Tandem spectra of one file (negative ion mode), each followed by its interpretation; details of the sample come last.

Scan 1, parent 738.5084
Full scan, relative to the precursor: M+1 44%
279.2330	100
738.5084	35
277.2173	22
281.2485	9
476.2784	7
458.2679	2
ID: [M-H]- of PE 18:2_18:2, C41H74NO8P (rule-based lipid annotation). Retention 13.3 min. CE 21.5.
Annotated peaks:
  738.5084: C41H73NO8P- (precursor)
  476.2784: C23H43NO7P-
  281.2485: C18H33O2-
  279.2330: C18H31O2-
  277.2173: C18H29O2-

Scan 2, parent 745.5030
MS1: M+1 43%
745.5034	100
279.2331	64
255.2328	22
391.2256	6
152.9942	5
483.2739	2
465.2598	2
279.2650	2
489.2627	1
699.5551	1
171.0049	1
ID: Ion C40H74O10P-, likely [M-H]- of C40H75O10P; structure open. (p = 1.00). Retention 13.3 min. CE 21.5.
Annotated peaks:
  745.5034: C40H74O10P- (precursor)
  391.2256: C19H36O6P-
  279.2331: C18H31O2-
  255.2328: C16H31O2-

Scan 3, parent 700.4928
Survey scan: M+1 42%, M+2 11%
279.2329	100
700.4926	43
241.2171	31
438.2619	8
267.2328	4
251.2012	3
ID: Lipid: PE 15:0_18:2 (C38H72NO8P, [M-H]-). Retention 13.3 min. CE 21.5.
Annotated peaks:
  700.4926: C38H71NO8P- (precursor)
  438.2619: C20H41NO7P-
  279.2329: C18H31O2-
  241.2171: C15H29O2-

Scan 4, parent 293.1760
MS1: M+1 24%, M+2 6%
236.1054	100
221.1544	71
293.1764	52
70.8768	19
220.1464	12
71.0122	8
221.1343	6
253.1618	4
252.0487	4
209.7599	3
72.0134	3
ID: Ion C17H25O4-, likely [M-H]- of C17H26O4; structure open. (p = 0.98). Retention 13.3 min. CE 21.5.
Possible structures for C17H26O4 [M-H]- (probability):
  CC(C)(C)C1=CC(O)(CCC(=O)O)C=C(C(C)(C)C)C1=O: 0.36
  CCOC(=O)C1=CC(O)(C(C)(C)C)C(=O)C(C(C)(C)C)=C1: 0.04
  (3,5-ditert-butyl-4-hydroxyphenyl) 3-hydroxypropanoate, CC(C)(C)c1cc(OC(=O)CCO)cc(C(C)(C)C)c1O: 0.04
  none of these: 0.56
Annotated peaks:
  293.1764: C17H25O4- (precursor)
  236.1054: C13H16O4-•
  221.1544: C14H21O2- (loss of C3H4O2)
  221.1343: C17H17- (loss of H8O4)
  220.1464: C14H20O2-•

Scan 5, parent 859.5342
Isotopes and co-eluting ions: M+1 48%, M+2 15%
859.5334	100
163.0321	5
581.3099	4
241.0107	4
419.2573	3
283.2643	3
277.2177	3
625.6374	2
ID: phosphatidylinositol; PI 18:0_18:3; C45H81O13P; [M-H]-. Retention 13.3 min. CE 21.5.
Annotated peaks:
  859.5334: C45H80O13P- (precursor)
  581.3099: C27H50O11P-
  419.2573: C21H40O6P-
  283.2643: C18H35O2-
  277.2177: C18H29O2-

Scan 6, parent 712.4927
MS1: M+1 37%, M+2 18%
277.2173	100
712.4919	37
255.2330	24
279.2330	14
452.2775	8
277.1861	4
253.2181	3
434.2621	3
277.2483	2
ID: Ion C39H71NO8P-, likely [M-H]- of C39H72NO8P; structure open. (p = 0.99). Retention 13.5 min. CE 21.5.
Annotated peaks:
  712.4919: C39H71NO8P- (precursor)
  452.2775: C21H43NO7P-
  279.2330: C18H31O2-
  277.2173: C18H29O2-
  255.2330: C16H31O2-

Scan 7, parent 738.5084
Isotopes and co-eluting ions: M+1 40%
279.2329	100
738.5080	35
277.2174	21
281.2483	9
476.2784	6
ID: Level 3: PE 18:2_18:2 | C41H74NO8P | [M-H]-. Retention 13.5 min. CE 21.5.
Annotated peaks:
  738.5080: C41H73NO8P- (precursor)
  476.2784: C23H43NO7P-
  281.2483: C18H33O2-
  279.2329: C18H31O2-
  277.2174: C18H29O2-

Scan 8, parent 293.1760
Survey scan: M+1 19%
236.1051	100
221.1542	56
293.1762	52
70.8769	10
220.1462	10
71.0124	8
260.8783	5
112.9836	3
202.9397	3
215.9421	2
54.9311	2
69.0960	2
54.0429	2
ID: Ion C17H25O4-, likely [M-H]- of C17H26O4; structure open. (p = 0.99). Retention 13.5 min. CE 21.5.
Possible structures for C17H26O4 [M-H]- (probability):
  CC(C)(C)C1=CC(O)(CCC(=O)O)C=C(C(C)(C)C)C1=O: 0.37
  CCOC(=O)C1=CC(O)(C(C)(C)C)C(=O)C(C(C)(C)C)=C1: 0.04
  (3,5-ditert-butyl-4-hydroxyphenyl) 3-hydroxypropanoate, CC(C)(C)c1cc(OC(=O)CCO)cc(C(C)(C)C)c1O: 0.04
  none of these: 0.55
Annotated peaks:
  293.1762: C17H25O4- (precursor)
  236.1051: C13H16O4-•
  221.1542: C14H21O2- (loss of C3H4O2)

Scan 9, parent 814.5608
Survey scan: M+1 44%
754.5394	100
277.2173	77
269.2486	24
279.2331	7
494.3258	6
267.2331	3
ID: Level 3: PC 17:0_18:3 | C43H80NO8P | [M+HCOO]-. Retention 13.5 min. CE 21.5.
Annotated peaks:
  754.5394: C42H77NO8P- (loss of C2H4O2)
  494.3258: C24H49NO7P-
  279.2331: C18H31O2-
  277.2173: C18H29O2-
  269.2486: C17H33O2-

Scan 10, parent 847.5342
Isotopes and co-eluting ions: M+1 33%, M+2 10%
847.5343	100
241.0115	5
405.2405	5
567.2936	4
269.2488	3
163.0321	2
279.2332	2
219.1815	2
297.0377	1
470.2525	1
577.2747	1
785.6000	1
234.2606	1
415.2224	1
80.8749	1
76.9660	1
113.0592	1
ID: Lipid: PI 17:0_18:2 (C44H81O13P, [M-H]-). Double-bond positions are not determined. Retention 13.6 min. CE 21.5.
Annotated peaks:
  847.5343: C44H80O13P- (precursor)
  567.2936: C26H48O11P-
  470.2525: C24H38O9-•
  405.2405: C20H38O6P-
  297.0377: C9H14O9P-
  279.2332: C18H31O2-
  269.2488: C17H33O2-
  241.0115: C6H10O8P-

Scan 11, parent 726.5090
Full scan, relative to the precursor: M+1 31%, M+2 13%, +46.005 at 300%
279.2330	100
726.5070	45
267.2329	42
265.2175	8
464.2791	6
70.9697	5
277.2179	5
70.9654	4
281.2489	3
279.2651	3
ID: Level 3: PE 17:1_18:2 | C40H74NO8P | [M-H]-. Retention 13.7 min. CE 21.5.
Annotated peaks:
  726.5070: C40H73NO8P- (precursor)
  464.2791: C22H43NO7P-
  279.2330: C18H31O2-
  277.2179: C18H29O2-
  267.2329: C17H31O2-
  265.2175: C17H29O2-

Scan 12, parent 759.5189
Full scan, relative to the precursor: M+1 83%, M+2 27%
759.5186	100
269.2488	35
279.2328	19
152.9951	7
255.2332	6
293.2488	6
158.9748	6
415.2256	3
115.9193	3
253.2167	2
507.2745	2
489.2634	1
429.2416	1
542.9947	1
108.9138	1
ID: Head-group and chain ions give phosphatidylglycerol (or its isomer BMP): PG 17:0_18:2, C41H77O10P, [M-H]-. Retention 13.7 min. CE 21.5.
Annotated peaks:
  759.5186: C41H76O10P- (precursor)
  415.2256: C21H36O6P-
  293.2488: C19H33O2-
  279.2328: C18H31O2-
  269.2488: C17H33O2-
  255.2332: C16H31O2-
  253.2167: C16H29O2-
  152.9951: C3H6O5P-

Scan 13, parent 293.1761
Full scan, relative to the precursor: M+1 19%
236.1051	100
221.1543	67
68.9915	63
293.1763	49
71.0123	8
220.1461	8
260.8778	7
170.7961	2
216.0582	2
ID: Ion C17H25O4-, likely [M-H]- of C17H26O4; structure open. (p = 0.97). Retention 13.7 min. CE 21.5.
Possible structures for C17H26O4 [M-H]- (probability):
  CC(C)(C)C1=CC(O)(CCC(=O)O)C=C(C(C)(C)C)C1=O: 0.36
  CCOC(=O)C1=CC(O)(C(C)(C)C)C(=O)C(C(C)(C)C)=C1: 0.04
  (3,5-ditert-butyl-4-hydroxyphenyl) 3-hydroxypropanoate, CC(C)(C)c1cc(OC(=O)CCO)cc(C(C)(C)C)c1O: 0.04
  none of these: 0.56
Annotated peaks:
  293.1763: C17H25O4- (precursor)
  236.1051: C13H16O4-•
  221.1543: C14H21O2- (loss of C3H4O2)

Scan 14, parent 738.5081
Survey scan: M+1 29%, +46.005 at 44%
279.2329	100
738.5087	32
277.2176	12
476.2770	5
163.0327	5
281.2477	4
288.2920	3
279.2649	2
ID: Ion C41H73NO8P-, likely [M-H]- of C41H74NO8P; structure open. (p = 0.96). Retention 13.7 min. CE 21.5.
Annotated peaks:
  738.5087: C41H73NO8P- (precursor)
  476.2770: C23H43NO7P-
  279.2329: C18H31O2-
  277.2176: C18H29O2-

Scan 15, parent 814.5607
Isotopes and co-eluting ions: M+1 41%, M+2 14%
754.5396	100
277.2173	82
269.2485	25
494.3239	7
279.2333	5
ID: Level 3: PC 17:0_18:3 | C43H80NO8P | [M+HCOO]-. Double-bond positions are not determined. Retention 13.7 min. CE 21.5.
Annotated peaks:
  754.5396: C42H77NO8P- (loss of C2H4O2)
  494.3239: C24H49NO7P-
  279.2333: C18H31O2-
  277.2173: C18H29O2-
  269.2485: C17H33O2-

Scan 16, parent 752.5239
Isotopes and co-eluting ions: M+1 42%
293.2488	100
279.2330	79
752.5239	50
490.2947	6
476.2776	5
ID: Level 3: PE 18:2_19:2 | C42H76NO8P | [M-H]-. Retention 13.7 min. CE 21.5.
Annotated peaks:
  752.5239: C42H75NO8P- (precursor)
  490.2947: C24H45NO7P-
  476.2776: C23H43NO7P-
  293.2488: C19H33O2-
  279.2330: C18H31O2-

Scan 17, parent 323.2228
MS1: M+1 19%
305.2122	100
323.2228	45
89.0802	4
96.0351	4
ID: Composition C19H31O4-; not identified further. (p = 0.98). Retention 13.8 min. CE 21.5.
Annotated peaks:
  323.2228: C19H31O4- (precursor)
  305.2122: C19H29O3- (loss of H2O)

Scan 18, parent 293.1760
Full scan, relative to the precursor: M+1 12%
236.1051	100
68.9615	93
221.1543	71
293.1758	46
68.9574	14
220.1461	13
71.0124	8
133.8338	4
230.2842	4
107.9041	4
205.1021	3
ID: Ion C17H25O4-, likely [M-H]- of C17H26O4; structure open. (p = 0.97). Retention 13.9 min. CE 21.5.
Annotated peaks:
  293.1758: C17H25O4- (precursor)
  236.1051: C13H16O4-•
  221.1543: C14H21O2- (loss of C3H4O2)
  220.1461: C14H20O2-•

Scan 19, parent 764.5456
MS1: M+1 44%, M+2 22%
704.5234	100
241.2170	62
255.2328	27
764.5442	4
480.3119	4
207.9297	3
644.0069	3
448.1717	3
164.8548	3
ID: [M+HCOO]- of PC 15:0_16:0, C39H78NO8P (rule-based lipid annotation). Retention 14.0 min. CE 21.5.
Annotated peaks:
  764.5442: C40H79NO10P- (precursor)
  704.5234: C38H75NO8P- (loss of C2H4O2)
  255.2328: C16H31O2-
  241.2170: C15H29O2-

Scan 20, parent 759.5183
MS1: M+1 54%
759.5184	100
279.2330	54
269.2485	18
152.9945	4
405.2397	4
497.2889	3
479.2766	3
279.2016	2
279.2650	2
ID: Level 3: PG 17:0_18:2 | C41H77O10P | [M-H]-. Retention 14.0 min. CE 21.5.
Annotated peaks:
  759.5184: C41H76O10P- (precursor)
  497.2889: C23H46O9P-
  479.2766: C23H44O8P-
  279.2330: C18H31O2-
  269.2485: C17H33O2-

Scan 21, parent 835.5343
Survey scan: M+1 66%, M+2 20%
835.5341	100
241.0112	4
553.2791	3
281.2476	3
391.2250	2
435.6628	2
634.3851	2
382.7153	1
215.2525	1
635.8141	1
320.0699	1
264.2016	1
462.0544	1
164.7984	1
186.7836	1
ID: Ion C43H80O13P-, likely [M-H]- of C43H81O13P; structure open. (p = 1.00). Retention 14.0 min. CE 21.5.
Annotated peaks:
  835.5341: C43H80O13P- (precursor)
  634.3851: C32H59O10P-•
  553.2791: C25H46O11P-
  391.2250: C19H36O6P-
  281.2476: C18H33O2-
  241.0112: C6H10O8P-

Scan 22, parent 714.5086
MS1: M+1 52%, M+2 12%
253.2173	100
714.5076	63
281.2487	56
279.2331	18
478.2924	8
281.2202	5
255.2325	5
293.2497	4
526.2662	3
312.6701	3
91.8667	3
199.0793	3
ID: Ion C39H73NO8P-, likely [M-H]- of C39H74NO8P; structure open. Likely class: Glycerophospholipids. (p = 0.99). Retention 14.1 min. CE 21.5.
Annotated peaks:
  714.5076: C39H73NO8P- (precursor)
  478.2924: C23H45NO7P-
  281.2487: C18H33O2-
  279.2331: C18H31O2-
  255.2325: C16H31O2-
  253.2173: C16H29O2-

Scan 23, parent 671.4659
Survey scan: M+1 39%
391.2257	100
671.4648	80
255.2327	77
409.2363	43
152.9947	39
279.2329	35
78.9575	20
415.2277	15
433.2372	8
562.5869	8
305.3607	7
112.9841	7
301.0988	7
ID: phosphatidic acid; PA 16:0_18:2; C37H69O8P; [M-H]-. Retention 14.2 min. CE 21.5.
Annotated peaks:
  671.4648: C37H68O8P- (precursor)
  433.2372: C21H38O7P-
  409.2363: C19H38O7P-
  391.2257: C19H36O6P-
  301.0988: C17H18O3P-
  279.2329: C18H31O2-
  255.2327: C16H31O2-

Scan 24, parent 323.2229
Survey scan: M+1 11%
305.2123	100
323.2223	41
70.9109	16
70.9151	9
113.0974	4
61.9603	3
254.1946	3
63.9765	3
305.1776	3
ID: Composition C19H31O4-; not identified further. (p = 0.99). Retention 14.2 min. CE 21.5.
Annotated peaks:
  323.2223: C19H31O4- (precursor)
  305.2123: C19H29O3- (loss of H2O)

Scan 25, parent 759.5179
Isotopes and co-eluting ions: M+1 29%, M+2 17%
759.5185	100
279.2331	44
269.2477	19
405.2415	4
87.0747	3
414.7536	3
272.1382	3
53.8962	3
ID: Ion C41H76O10P-, likely [M-H]- of C41H77O10P; structure open. (p = 0.96). Retention 14.2 min. CE 21.5.
Annotated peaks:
  759.5185: C41H76O10P- (precursor)
  405.2415: C20H38O6P-
  279.2331: C18H31O2-
  269.2477: C17H33O2-

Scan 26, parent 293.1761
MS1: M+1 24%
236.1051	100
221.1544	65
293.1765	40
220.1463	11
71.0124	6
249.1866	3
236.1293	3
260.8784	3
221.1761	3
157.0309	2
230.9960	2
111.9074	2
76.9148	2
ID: Composition C17H25O4-; not identified further. (p = 1.00). Retention 14.2 min. CE 21.5.
Annotated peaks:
  293.1765: C17H25O4- (precursor)
  236.1051: C13H16O4-•
  221.1544: C14H21O2- (loss of C3H4O2)
  220.1463: C14H20O2-•

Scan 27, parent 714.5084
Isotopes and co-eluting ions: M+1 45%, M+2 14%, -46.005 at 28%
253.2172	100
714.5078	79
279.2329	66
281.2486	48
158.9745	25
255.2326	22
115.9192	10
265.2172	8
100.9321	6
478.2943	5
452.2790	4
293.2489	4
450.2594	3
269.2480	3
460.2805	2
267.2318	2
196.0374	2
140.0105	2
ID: Level 3: PE 34:2 | C39H74NO8P | [M-H]-. Retention 14.3 min. CE 21.5.
Annotated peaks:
  714.5078: C39H73NO8P- (precursor)
  478.2943: C23H45NO7P-
  452.2790: C21H43NO7P-
  281.2486: C18H33O2-
  279.2329: C18H31O2-
  265.2172: C17H29O2-
  255.2326: C16H31O2-
  253.2172: C16H29O2-

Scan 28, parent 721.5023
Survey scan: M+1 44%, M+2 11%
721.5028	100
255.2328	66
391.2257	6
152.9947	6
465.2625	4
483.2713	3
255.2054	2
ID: Fragments are those of a phosphatidylglycerol (or its isomer BMP). Mass fits PG 16:0_16:0, C38H75O10P, as [M-H]-. Retention 14.3 min. CE 21.5.
Annotated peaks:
  721.5028: C38H74O10P- (precursor)
  483.2713: C22H44O9P-
  465.2625: C22H42O8P-
  391.2257: C19H36O6P-
  255.2328: C16H31O2-

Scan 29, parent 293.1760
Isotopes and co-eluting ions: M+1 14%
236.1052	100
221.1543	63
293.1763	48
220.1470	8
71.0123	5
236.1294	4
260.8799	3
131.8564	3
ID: Composition C17H25O4-; not identified further. (p = 1.00). Retention 14.4 min. CE 21.5.
Annotated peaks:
  293.1763: C17H25O4- (precursor)
  236.1052: C13H16O4-•
  221.1543: C14H21O2- (loss of C3H4O2)

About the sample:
Organism or sample type: Solanum lycopersicum
Mass spectrometer: Thermo Q Exactive Plus Orbitrap
Study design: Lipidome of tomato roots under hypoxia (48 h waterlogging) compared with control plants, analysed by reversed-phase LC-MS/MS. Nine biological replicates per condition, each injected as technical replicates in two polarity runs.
Method: C30 reversed phase, negative mode
Extract: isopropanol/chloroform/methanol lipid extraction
Material: roots
Treatment: control (no waterlogging)
Strain: Moneymaker
Project: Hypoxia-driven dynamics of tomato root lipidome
